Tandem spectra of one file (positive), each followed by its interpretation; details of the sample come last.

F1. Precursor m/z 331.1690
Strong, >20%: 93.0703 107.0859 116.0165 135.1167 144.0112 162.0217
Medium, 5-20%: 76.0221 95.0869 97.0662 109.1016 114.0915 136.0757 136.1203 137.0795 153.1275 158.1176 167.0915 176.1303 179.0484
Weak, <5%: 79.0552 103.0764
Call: Composition C15H27N2O4S+; not identified further. Likely class: Carboxylic acids and derivatives. Retention time: 2.0 min.
Peaks: 179.0484 C5H11N2O3S+; 162.0217 C5H8NO3S+; 158.1176 C8H16NO2+; 153.1275 C10H17O+; 144.0112 C5H6NO2S+; 136.0757 C8H10NO+; 135.1167 C10H15+; 116.0165 C4H6NOS+; 114.0915 C6H12NO+; 109.1016 C8H13+; 107.0859 C8H11+; 93.0703 C7H9+; 79.0552 C6H7+; 76.0221 C2H6NS+

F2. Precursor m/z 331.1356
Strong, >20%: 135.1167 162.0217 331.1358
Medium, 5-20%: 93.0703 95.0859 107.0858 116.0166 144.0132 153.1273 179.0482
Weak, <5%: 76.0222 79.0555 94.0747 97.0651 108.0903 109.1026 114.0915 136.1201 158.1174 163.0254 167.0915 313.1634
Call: Ion C13H24NaO8+, likely [M+Na]+ of C13H24O8; structure open. Another ion of the same compound would help confirm this. Retention time: 2.0 min.
Peaks: 331.1358 C13H24NaO8+ precursor; 153.1273 C10H17O+; 135.1167 C10H15+; 107.0858 C8H11+; 97.0651 C6H9O+; 95.0859 C7H11+; 93.0703 C7H9+

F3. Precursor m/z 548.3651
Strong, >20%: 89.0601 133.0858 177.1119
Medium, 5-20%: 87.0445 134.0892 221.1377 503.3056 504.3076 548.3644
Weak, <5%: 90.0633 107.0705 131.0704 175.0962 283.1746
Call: Ion C24H54NO12+, likely [M+NH4]+ of C24H50O12; structure open. Likely class: Organooxygen compounds. Retention time: 2.5 min.
Peaks: 548.3644 C24H54NO12+ precursor; 503.3056 C22H47O12+ (loss of C2H7N); 221.1377 C10H21O5+; 177.1119 C8H17O4+; 133.0858 C6H13O3+; 131.0704 C6H11O3+; 89.0601 C4H9O2+; 87.0445 C4H7O2+
Ranked candidates for C24H50O12 [M+NH4]+: CCOCCOCCOCCOCCOCCOCCOCCOCCOCCOCCOCCO (in silico) (13%); none of these (87%)

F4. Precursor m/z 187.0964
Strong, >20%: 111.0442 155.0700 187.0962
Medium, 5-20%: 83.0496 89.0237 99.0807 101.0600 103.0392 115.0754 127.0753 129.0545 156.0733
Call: Composition C9H15O4+; not identified further. Retention time: 2.6 min.
Peaks: 187.0962 C9H15O4+ precursor; 129.0545 C6H9O3+ (loss of C3H6O); 127.0753 C7H11O2+ (loss of C2H4O2); 115.0754 C6H11O2+ (loss of C3H4O2); 111.0442 C6H7O2+ (loss of C3H8O2); 103.0392 C4H7O3+ (loss of C5H8O); 101.0600 C5H9O2+ (loss of C4H6O2); 99.0807 C6H11O+ (loss of C3H4O3); 89.0237 C3H5O3+ (loss of C6H10O); 83.0496 C5H7O+

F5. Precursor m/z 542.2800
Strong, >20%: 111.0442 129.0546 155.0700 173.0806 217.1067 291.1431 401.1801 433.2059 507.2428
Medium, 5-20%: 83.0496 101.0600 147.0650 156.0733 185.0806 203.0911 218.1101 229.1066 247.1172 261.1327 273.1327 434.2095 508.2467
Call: Ion C23H44NO13+, likely [M+NH4]+ of C23H40O13; structure open. Likely class: Glycerolipids. Retention time: 3.2 min.
Peaks: 507.2428 C23H39O12+ (loss of H2O + NH3); 433.2059 C20H33O10+; 291.1431 C13H23O7+; 273.1327 C13H21O6+; 261.1327 C12H21O6+; 247.1172 C11H19O6+; 229.1066 C11H17O5+; 217.1067 C10H17O5+; 203.0911 C9H15O5+; 185.0806 C9H13O4+; 173.0806 C8H13O4+; 147.0650 C6H11O4+; 129.0546 C6H9O3+; 111.0442 C6H7O2+; 101.0600 C5H9O2+; 83.0496 C5H7O+

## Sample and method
Sample origin: Homo sapiens
Mass spectrometer: Q Exactive
Preparation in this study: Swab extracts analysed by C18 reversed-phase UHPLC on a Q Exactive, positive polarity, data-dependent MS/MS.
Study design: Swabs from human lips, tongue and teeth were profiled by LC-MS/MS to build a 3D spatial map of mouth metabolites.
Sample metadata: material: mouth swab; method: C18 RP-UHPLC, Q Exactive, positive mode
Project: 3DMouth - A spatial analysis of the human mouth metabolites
